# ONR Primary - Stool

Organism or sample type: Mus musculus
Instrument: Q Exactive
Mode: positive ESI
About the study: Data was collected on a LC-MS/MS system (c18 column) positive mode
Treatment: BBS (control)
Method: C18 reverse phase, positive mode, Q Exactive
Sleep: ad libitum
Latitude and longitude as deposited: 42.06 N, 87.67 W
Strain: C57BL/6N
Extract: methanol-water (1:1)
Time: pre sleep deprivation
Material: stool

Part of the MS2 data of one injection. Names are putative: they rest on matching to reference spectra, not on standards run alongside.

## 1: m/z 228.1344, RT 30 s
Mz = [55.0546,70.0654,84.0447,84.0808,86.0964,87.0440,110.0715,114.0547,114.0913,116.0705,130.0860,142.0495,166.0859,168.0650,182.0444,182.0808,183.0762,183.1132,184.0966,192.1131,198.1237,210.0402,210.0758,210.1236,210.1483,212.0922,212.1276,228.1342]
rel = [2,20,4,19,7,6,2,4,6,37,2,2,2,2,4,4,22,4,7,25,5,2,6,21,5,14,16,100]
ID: Ion formula C10H18N3O3+; adduct and structure open.
Assigned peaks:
55.0546 C4H7+
70.0654 C4H8N+
84.0447 C4H6NO+
84.0808 C5H10N+
86.0964 C5H12N+
87.0440 C4H7O2+
110.0715 C5H8N3+
114.0547 C5H8NO2+
114.0913 C6H12NO+
116.0705 C5H10NO2+
130.0860 C6H12NO2+
142.0495 C6H8NO3+
166.0859 C9H12NO2+
168.0650 C8H10NO3+
182.0808 C9H12NO3+
183.0762 C8H11N2O3+
183.1132 C9H15N2O2+
184.0966 C9H14NO3+
192.1131 C10H14N3O+
198.1237 C9H16N3O2+
210.1236 C10H16N3O2+
228.1342 C10H18N3O3+ precursor

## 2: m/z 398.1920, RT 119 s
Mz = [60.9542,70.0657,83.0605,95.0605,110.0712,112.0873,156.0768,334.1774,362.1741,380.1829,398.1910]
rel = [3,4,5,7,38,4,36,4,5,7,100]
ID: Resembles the [M+H]+ spectrum of 3-hydroxynonanoyl histidine (CCCCCCC(O)CC(=O)NC(Cc1c[nH]cn1)C(=O)O, m/z 312.1918); the precursor differs by +C3H2O3. 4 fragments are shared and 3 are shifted. Formula C18H27N3O7, [M+H]+. The scaffold is a hypothesis.
Assigned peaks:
83.0605 C4H7N2+
95.0605 C5H7N2+
110.0712 C5H8N3+
112.0873 C5H10N3+
156.0768 C6H10N3O2+
334.1774 C17H24N3O4+
380.1829 C18H26N3O6+
398.1910 C18H28N3O7+ precursor

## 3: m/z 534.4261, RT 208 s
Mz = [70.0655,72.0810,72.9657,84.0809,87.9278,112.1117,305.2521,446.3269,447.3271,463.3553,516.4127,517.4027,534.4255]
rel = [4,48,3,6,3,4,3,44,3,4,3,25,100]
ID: Likely formula C31H55N3O4 ([M+H]+, ion C31H56N3O4+).
Possible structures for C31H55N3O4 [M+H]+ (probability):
13% CC(CCC(=O)NCCCNCCCCN)C1CCC2C3C(=O)C(O)C4CC(O)CCC4(C)C3CCC12C (in silico)
4% CC(CCC(=O)NCCCNCCCCN)C1CCC2C3C(O)CC4CC(O)CCC4(C)C3CC(=O)C12C (in silico)
83% other
Assigned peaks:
70.0655 C4H8N+
72.0810 C4H10N+
84.0809 C5H10N+
112.1117 C7H14N+
446.3269 C27H44NO4+
534.4255 C31H56N3O4+ precursor

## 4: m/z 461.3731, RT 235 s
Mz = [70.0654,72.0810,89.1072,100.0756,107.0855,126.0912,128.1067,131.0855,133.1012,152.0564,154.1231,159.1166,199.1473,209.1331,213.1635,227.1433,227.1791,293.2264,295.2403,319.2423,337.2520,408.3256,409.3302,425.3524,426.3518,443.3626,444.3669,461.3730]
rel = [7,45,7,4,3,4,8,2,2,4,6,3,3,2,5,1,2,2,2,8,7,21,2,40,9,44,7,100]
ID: Putrescine-CA, CC(CCC(=O)NCCCCN)C1CCC2C3C(O)CC4CC(O)CCC4(C)C3CC(O)C12C or a close isomer (C28H50N2O4, [M+H-H2O]+). Class: Steroids and steroid derivatives.
Possible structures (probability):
41% Putrescine-CA, CC(CCC(=O)NCCCCN)C1CCC2C3C(O)CC4CC(O)CCC4(C)C3CC(O)C12C as [M+H-H2O]+
3% CC(CCC(=O)NCCCCN)C1CCC2C3CCC4CC(=O)CCC4(C)C3CC(O)C12C as [M+H]+ (in silico)
56% other
Assigned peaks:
70.0654 C4H8N+
72.0810 C4H10N+
89.1072 C4H13N2+
100.0756 C5H10NO+
107.0855 C8H11+
126.0912 C7H12NO+
128.1067 C7H14NO+
154.1231 C9H16NO+
159.1166 C12H15+
199.1473 C15H19+
213.1635 C16H21+
227.1791 C17H23+
408.3256 C28H42NO+
425.3524 C28H45N2O+
443.3626 C28H47N2O2+
461.3730 C28H49N2O3+ precursor

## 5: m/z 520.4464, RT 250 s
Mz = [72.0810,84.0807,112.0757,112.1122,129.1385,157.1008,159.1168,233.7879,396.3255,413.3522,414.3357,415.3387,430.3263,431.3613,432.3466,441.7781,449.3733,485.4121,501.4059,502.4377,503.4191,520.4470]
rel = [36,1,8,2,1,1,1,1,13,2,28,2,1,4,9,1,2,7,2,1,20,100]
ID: Likely formula C31H57N3O3 ([M+H]+, ion C31H58N3O3+). Class: Steroids and steroid derivatives.
Possible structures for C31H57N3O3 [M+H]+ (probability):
5% CC(CCC(=O)NCCCCNCCCN)C1CCC2C3CCC4CC(O)CCC4(C)C3CC(O)C12C (in silico)
4% CC(CCC(=O)NCCCNCCCCN)C1CCC2C3CC(O)C4CC(O)CCC4(C)C3CCC12C (in silico)
3% CC(CCC(=O)NCCCNCCCCN)C1CCC2C3C(O)CC4CCCCC4(C)C3CC(O)C12C (in silico)
88% other
Assigned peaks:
72.0810 C4H10N+
112.0757 C6H10NO+
112.1122 C7H14N+
431.3613 C27H47N2O2+
432.3466 C27H46NO3+
449.3733 C27H49N2O3+
485.4121 C31H53N2O2+
503.4191 C31H55N2O3+
520.4470 C31H58N3O3+ precursor

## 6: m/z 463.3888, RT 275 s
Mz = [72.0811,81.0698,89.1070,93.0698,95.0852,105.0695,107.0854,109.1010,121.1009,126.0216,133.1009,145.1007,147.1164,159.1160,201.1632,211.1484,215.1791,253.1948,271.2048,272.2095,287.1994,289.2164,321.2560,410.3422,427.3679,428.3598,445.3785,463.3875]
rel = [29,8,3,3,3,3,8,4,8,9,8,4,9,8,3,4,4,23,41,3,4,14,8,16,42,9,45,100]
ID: Likely formula C28H50N2O3 ([M+H]+, ion C28H51N2O3+).
Assigned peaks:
72.0811 C4H10N+
81.0698 C6H9+
89.1070 C4H13N2+
93.0698 C7H9+
95.0852 C7H11+
105.0695 C8H9+
107.0854 C8H11+
109.1010 C8H13+
121.1009 C9H13+
133.1009 C10H13+
145.1007 C11H13+
147.1164 C11H15+
159.1160 C12H15+
201.1632 C15H21+
211.1484 C16H19+
215.1791 C16H23+
253.1948 C19H25+
289.2164 C19H29O2+
410.3422 C28H44NO+
427.3679 C28H47N2O+
445.3785 C28H49N2O2+
463.3875 C28H51N2O3+ precursor

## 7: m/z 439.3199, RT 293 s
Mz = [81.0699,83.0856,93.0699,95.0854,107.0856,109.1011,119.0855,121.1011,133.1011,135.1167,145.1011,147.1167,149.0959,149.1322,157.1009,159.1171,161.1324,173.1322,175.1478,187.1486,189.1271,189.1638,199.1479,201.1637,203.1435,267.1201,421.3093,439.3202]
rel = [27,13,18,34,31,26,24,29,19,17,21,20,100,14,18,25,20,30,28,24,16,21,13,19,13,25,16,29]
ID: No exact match. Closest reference: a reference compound, CC1(C(=O)O)CCC2(C)CCC3(C)C(=C2C1)CC(=O)C1C2(C)CCC(=O)C(C)(C)C2CCC13C ([M+H]+ 469.3312), shifted by -30.0106 (-CH2O). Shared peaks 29, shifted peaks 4. So [M+H]+ of C29H42O3. The formula is firmer than the structure.
Assigned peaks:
81.0699 C6H9+
93.0699 C7H9+
95.0854 C7H11+
107.0856 C8H11+
109.1011 C8H13+
119.0855 C9H11+
121.1011 C9H13+
133.1011 C10H13+
135.1167 C10H15+
145.1011 C11H13+
147.1167 C11H15+
149.0959 C10H13O+
149.1322 C11H17+
157.1009 C12H13+
159.1171 C12H15+
161.1324 C12H17+
173.1322 C13H17+
175.1478 C13H19+
187.1486 C14H19+
189.1638 C14H21+
199.1479 C15H19+
421.3093 C29H41O2+
439.3202 C29H43O3+ precursor

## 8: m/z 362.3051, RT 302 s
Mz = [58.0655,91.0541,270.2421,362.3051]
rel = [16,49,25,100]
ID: Ion formula C23H40NO2+; adduct and structure open. Class: Benzene and substituted derivatives.
Assigned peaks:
58.0655 C3H8N+
91.0541 C7H7+
270.2421 C16H32NO2+
362.3051 C23H40NO2+ precursor

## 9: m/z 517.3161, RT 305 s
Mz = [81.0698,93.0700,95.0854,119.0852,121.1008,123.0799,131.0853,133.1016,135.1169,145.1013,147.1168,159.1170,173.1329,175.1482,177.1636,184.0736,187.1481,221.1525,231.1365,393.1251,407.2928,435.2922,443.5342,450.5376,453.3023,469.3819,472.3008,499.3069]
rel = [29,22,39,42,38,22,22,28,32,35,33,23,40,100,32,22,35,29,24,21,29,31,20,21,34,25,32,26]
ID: Likely formula C30H44O7 ([M+H]+, ion C30H45O7+).
Assigned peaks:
81.0698 C6H9+
93.0700 C7H9+
95.0854 C7H11+
119.0852 C9H11+
121.1008 C9H13+
123.0799 C8H11O+
131.0853 C10H11+
133.1016 C10H13+
135.1169 C10H15+
145.1013 C11H13+
147.1168 C11H15+
159.1170 C12H15+
173.1329 C13H17+
175.1482 C13H19+
177.1636 C13H21+
184.0736 C9H12O4+•
187.1481 C14H19+
221.1525 C14H21O2+
407.2928 C28H39O2+
499.3069 C30H43O6+

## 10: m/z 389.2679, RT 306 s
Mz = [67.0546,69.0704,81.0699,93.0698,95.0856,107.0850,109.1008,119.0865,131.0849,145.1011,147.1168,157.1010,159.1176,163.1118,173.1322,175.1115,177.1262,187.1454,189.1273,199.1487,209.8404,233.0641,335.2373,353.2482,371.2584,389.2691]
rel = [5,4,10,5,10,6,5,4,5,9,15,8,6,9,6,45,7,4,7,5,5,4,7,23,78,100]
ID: Level 3: related to the [M+H-H2O]+ ion of Deoxycholic acid, CC(CCC(=O)O)C1CCC2C3CCC4CC(O)CCC4(C)C3CC(O)C12C, with +O -H2 (+13.9793 Da). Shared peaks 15, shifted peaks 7. That gives C24H37O4+. The formula is firmer than the structure.
Assigned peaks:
67.0546 C5H7+
69.0704 C5H9+
81.0699 C6H9+
93.0698 C7H9+
95.0856 C7H11+
107.0850 C8H11+
109.1008 C8H13+
131.0849 C10H11+
145.1011 C11H13+
147.1168 C11H15+
157.1010 C12H13+
159.1176 C12H15+
163.1118 C11H15O+
173.1322 C13H17+
175.1115 C12H15O+
189.1273 C13H17O+
335.2373 C24H31O+
353.2482 C24H33O2+
371.2584 C24H35O3+
389.2691 C24H37O4+ precursor

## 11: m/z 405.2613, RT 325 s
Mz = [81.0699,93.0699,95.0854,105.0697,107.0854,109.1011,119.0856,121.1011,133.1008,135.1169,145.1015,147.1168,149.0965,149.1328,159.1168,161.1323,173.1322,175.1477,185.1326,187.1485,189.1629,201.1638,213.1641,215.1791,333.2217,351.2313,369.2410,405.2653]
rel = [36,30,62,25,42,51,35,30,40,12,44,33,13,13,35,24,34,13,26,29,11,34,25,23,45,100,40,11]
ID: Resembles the [M+H]+ spectrum of 3a,7k-chenodeoxy-cholic-acid (CC(CCC(=O)O)C1CCC2C3C(=O)CC4CC(O)CCC4(C)C3CCC12C, m/z 391.2843); the precursor differs by +O -H2. 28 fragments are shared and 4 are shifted. Formula C24H36O5, [M+H]+. The link is tentative.
Assigned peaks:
81.0699 C6H9+
93.0699 C7H9+
95.0854 C7H11+
105.0697 C8H9+
107.0854 C8H11+
109.1011 C8H13+
119.0856 C9H11+
121.1011 C9H13+
133.1008 C10H13+
135.1169 C10H15+
145.1015 C11H13+
147.1168 C11H15+
149.0965 C10H13O+
149.1328 C11H17+
159.1168 C12H15+
161.1323 C12H17+
173.1322 C13H17+
175.1477 C13H19+
185.1326 C14H17+
187.1485 C14H19+
201.1638 C15H21+
213.1641 C16H21+
333.2217 C24H29O+
351.2313 C24H31O2+
369.2410 C24H33O3+
405.2653 C24H37O5+ precursor

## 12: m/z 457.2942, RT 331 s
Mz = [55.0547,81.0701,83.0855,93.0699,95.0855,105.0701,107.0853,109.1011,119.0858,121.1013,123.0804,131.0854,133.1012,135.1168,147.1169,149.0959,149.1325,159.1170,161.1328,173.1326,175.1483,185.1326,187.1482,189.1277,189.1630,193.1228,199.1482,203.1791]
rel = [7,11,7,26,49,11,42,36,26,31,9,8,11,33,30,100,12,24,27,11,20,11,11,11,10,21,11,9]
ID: Ion formula C28H41O5+; adduct and structure open.
Assigned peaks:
55.0547 C4H7+
81.0701 C6H9+
83.0855 C6H11+
93.0699 C7H9+
95.0855 C7H11+
105.0701 C8H9+
107.0853 C8H11+
109.1011 C8H13+
119.0858 C9H11+
121.1013 C9H13+
123.0804 C8H11O+
131.0854 C10H11+
133.1012 C10H13+
135.1168 C10H15+
147.1169 C11H15+
149.0959 C10H13O+
149.1325 C11H17+
159.1170 C12H15+
161.1328 C12H17+
173.1326 C13H17+
175.1483 C13H19+
185.1326 C14H17+
187.1482 C14H19+
189.1277 C13H17O+
189.1630 C14H21+
193.1228 C12H17O2+
199.1482 C15H19+
203.1791 C15H23+

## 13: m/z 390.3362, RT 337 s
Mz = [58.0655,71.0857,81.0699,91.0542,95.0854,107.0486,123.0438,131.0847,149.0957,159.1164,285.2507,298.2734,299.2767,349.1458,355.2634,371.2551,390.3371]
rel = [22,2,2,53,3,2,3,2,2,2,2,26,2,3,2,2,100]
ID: Likely formula C25H44NO2 ([M]+, ion C25H44NO2+). Class: Benzene and substituted derivatives.
Possible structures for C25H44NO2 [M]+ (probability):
20% C[N+](C)(CCCCCCCCCCCCCCCC(=O)O)Cc1ccccc1 (in silico)
3% COC(=O)CCCCCCCCCCCCCC[N+](C)(C)Cc1ccccc1 (in silico)
77% other
Assigned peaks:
58.0655 C3H8N+
91.0542 C7H7+
95.0854 C7H11+
123.0438 C7H7O2+
298.2734 C18H36NO2+
390.3371 C25H44NO2+ precursor

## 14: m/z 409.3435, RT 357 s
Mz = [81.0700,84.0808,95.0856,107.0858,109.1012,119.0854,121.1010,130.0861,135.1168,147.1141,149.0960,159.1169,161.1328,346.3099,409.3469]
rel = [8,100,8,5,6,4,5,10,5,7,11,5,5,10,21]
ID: Level 3: C24H44N2O3 | [M+H]+ | FA 18:2 amide of lysine or isomer. (N-acyl amide).
Assigned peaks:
81.0700 C6H9+
84.0808 C5H10N+
95.0856 C7H11+
107.0858 C8H11+
109.1012 C8H13+
119.0854 C9H11+
121.1010 C9H13+
130.0861 C6H12NO2+
135.1168 C10H15+
149.0960 C10H13O+
159.1169 C12H15+
161.1328 C12H17+
346.3099 C23H40NO+
409.3469 C24H45N2O3+ precursor

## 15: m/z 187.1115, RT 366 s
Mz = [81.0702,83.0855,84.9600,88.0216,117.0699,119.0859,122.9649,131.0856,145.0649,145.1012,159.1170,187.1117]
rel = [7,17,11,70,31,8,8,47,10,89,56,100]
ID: Ion formula C13H15O+; adduct and structure open.
Assigned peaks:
81.0702 C6H9+
83.0855 C6H11+
117.0699 C9H9+
119.0859 C9H11+
131.0856 C10H11+
145.0649 C10H9O+
145.1012 C11H13+
159.1170 C12H15+
187.1117 C13H15O+ precursor

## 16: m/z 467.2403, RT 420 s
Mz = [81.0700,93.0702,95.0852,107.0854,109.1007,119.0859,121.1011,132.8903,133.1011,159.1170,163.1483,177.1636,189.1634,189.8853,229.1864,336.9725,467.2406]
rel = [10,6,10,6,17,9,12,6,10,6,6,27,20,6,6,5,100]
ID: Ion formula C26H36NaO6+; adduct and structure open. Another ion of the same compound would help confirm this.
Assigned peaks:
81.0700 C6H9+
93.0702 C7H9+
95.0852 C7H11+
107.0854 C8H11+
109.1007 C8H13+
119.0859 C9H11+
121.1011 C9H13+
133.1011 C10H13+
159.1170 C12H15+
163.1483 C12H19+
177.1636 C13H21+
189.1634 C14H21+
467.2406 C26H36NaO6+ precursor

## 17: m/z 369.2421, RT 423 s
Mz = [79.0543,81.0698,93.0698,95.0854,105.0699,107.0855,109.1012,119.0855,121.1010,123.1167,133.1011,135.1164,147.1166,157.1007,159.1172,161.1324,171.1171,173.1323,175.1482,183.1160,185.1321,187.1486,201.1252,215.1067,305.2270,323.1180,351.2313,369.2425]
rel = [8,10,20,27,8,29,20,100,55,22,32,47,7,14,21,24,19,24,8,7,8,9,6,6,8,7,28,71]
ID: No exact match. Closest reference: enoxolone, CC1(C(=O)O)CCC2(C)CCC3(C)C(=CC(=O)C4C5(C)CCC(O)C(C)(C)C5CCC43C)C2C1 ([M+H-H2O]+ 453.3363), shifted by -84.0939 (-C6H12). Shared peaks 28, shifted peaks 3. Ion formula C24H33O3+. The scaffold is a hypothesis.
Assigned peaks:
79.0543 C6H7+
81.0698 C6H9+
93.0698 C7H9+
95.0854 C7H11+
105.0699 C8H9+
107.0855 C8H11+
109.1012 C8H13+
119.0855 C9H11+
121.1010 C9H13+
123.1167 C9H15+
133.1011 C10H13+
135.1164 C10H15+
147.1166 C11H15+
157.1007 C12H13+
159.1172 C12H15+
161.1324 C12H17+
171.1171 C13H15+
173.1323 C13H17+
175.1482 C13H19+
183.1160 C14H15+
185.1321 C14H17+
187.1486 C14H19+
351.2313 C24H31O2+
369.2425 C24H33O3+ precursor

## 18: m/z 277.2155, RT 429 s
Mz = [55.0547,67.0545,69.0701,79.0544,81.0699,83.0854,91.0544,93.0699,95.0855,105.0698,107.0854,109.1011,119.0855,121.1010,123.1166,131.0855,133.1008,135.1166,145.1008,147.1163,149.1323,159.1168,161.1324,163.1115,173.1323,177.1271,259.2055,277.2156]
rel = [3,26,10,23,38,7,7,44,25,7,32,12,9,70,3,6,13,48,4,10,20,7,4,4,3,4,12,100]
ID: Lipid FA 18:3;O (C18H30O3, [M+H-H2O]+), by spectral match. Compound class: fatty acid.
Assigned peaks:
55.0547 C4H7+
67.0545 C5H7+
69.0701 C5H9+
79.0544 C6H7+
81.0699 C6H9+
83.0854 C6H11+
91.0544 C7H7+
93.0699 C7H9+
95.0855 C7H11+
105.0698 C8H9+
107.0854 C8H11+
109.1011 C8H13+
119.0855 C9H11+
121.1010 C9H13+
123.1166 C9H15+
131.0855 C10H11+
133.1008 C10H13+
135.1166 C10H15+
145.1008 C11H13+
147.1163 C11H15+
149.1323 C11H17+
159.1168 C12H15+
161.1324 C12H17+
163.1115 C11H15O+
173.1323 C13H17+
259.2055 C18H27O+
277.2156 C18H29O2+ precursor

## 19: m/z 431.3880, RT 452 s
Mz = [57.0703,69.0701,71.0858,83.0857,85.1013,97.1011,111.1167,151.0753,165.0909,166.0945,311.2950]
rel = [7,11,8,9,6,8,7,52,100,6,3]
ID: C29H50O2, [M+H]+: alpha-Tocopherol or an isomer (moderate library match). Cc1c(C)c2c(c(C)c1O)CCC(C)(CCCC(C)CCCC(C)CCCC(C)C)O2 The spectrum does not place double bonds or branches.
Assigned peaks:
57.0703 C4H9+
71.0858 C5H11+
83.0857 C6H11+
85.1013 C6H13+
97.1011 C7H13+
111.1167 C8H15+
165.0909 C10H13O2+

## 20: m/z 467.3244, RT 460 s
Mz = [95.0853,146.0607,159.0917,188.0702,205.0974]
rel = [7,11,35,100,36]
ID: Lipid FA 18:2 amide of tryptophan (C29H42N2O3, [M+H]+), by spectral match. Class: N-acyl amide.
Assigned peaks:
95.0853 C7H11+
146.0607 C9H8NO+
159.0917 C10H11N2+
188.0702 C11H10NO2+
205.0974 C11H13N2O2+

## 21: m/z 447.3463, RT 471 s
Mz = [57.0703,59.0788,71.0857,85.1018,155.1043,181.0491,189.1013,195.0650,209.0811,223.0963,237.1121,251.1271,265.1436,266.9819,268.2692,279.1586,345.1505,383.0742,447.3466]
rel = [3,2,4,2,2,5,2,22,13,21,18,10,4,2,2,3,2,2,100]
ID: Ion formula C28H47O4+; adduct and structure open.
Assigned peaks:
57.0703 C4H9+
71.0857 C5H11+
85.1018 C6H13+
181.0491 C9H9O4+
195.0650 C10H11O4+
209.0811 C11H13O4+
223.0963 C12H15O4+
237.1121 C13H17O4+
251.1271 C14H19O4+
265.1436 C15H21O4+
279.1586 C16H23O4+
447.3466 C28H47O4+ precursor
